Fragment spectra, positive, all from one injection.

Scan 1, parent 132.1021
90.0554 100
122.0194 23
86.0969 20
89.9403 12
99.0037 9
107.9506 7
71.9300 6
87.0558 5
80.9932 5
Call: C6H14NO2+; most likely C6H13NO2 as [M+H]+. No structure assigned. Likely class: Carboxylic acids and derivatives. Eluted at 1.5 min.
Possible structures for C6H13NO2 [M+H]+ (probability): Leucine, CC(C)CC(N)C(=O)O (11%); 2-(propan-2-ylamino)propanoic acid, CC(C)NC(C)C(=O)O (3%); other (86%)
Peak assignments: 86.0969 = C5H12N+ (loss of CH2O2); 90.0554 = C3H8NO2+ (loss of C3H6)

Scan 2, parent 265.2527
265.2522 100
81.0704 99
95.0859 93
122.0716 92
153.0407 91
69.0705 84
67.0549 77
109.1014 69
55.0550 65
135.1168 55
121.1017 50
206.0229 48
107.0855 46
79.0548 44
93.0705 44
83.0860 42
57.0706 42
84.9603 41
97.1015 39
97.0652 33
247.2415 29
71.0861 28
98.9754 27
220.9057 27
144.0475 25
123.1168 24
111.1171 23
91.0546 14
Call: The ion is C18H33O+. Eluted at 1.5 min.
Peak assignments: 55.0550 = C4H7+; 57.0706 = C4H9+; 67.0549 = C5H7+ (loss of C13H26O); 69.0705 = C5H9+ (loss of C13H24O); 71.0861 = C5H11+ (loss of C13H22O); 79.0548 = C6H7+ (loss of C12H26O); 81.0704 = C6H9+ (loss of C12H24O); 83.0860 = C6H11+ (loss of C12H22O); 91.0546 = C7H7+ (loss of C11H26O); 93.0705 = C7H9+ (loss of C11H24O); 95.0859 = C7H11+ (loss of C11H22O); 97.0652 = C6H9O+ (loss of C12H24); 97.1015 = C7H13+ (loss of C11H20O); 107.0855 = C8H11+ (loss of C10H22O); 109.1014 = C8H13+ (loss of C10H20O); 111.1171 = C8H15+ (loss of C10H18O); 121.1017 = C9H13+ (loss of C9H20O); 123.1168 = C9H15+ (loss of C9H18O); 135.1168 = C10H15+ (loss of C8H18O); 265.2522 = C18H33O+ (precursor)

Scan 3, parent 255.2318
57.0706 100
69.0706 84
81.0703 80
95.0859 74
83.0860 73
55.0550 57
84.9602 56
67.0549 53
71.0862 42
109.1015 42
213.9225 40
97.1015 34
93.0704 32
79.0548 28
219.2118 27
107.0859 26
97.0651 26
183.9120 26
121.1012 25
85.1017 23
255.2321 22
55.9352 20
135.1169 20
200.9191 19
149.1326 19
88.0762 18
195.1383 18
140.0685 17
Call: The ion is C16H31O2+. Eluted at 1.5 min.
Peak assignments: 55.0550 = C4H7+; 57.0706 = C4H9+ (loss of C12H22O2); 67.0549 = C5H7+ (loss of C11H24O2); 69.0706 = C5H9+ (loss of C11H22O2); 71.0862 = C5H11+ (loss of C11H20O2); 79.0548 = C6H7+ (loss of C10H24O2); 81.0703 = C6H9+ (loss of C10H22O2); 83.0860 = C6H11+ (loss of C10H20O2); 85.1017 = C6H13+ (loss of C10H18O2); 93.0704 = C7H9+ (loss of C9H22O2); 95.0859 = C7H11+ (loss of C9H20O2); 97.0651 = C6H9O+ (loss of C10H22O); 97.1015 = C7H13+ (loss of C9H18O2); 107.0859 = C8H11+ (loss of C8H20O2); 109.1015 = C8H13+ (loss of C8H18O2); 121.1012 = C9H13+ (loss of C7H18O2); 135.1169 = C10H15+ (loss of C6H16O2); 219.2118 = C16H27+ (loss of 2 H2O); 255.2321 = C16H31O2+ (precursor)

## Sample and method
Acquired on: Q Exactive
Study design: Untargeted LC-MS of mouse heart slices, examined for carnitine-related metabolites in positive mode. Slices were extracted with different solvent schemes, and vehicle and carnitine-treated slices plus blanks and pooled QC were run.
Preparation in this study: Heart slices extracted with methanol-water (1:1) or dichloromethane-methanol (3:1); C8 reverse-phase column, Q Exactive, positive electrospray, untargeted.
Run type: pooled QC
Method: C8 column, positive mode, Q Exactive
Project: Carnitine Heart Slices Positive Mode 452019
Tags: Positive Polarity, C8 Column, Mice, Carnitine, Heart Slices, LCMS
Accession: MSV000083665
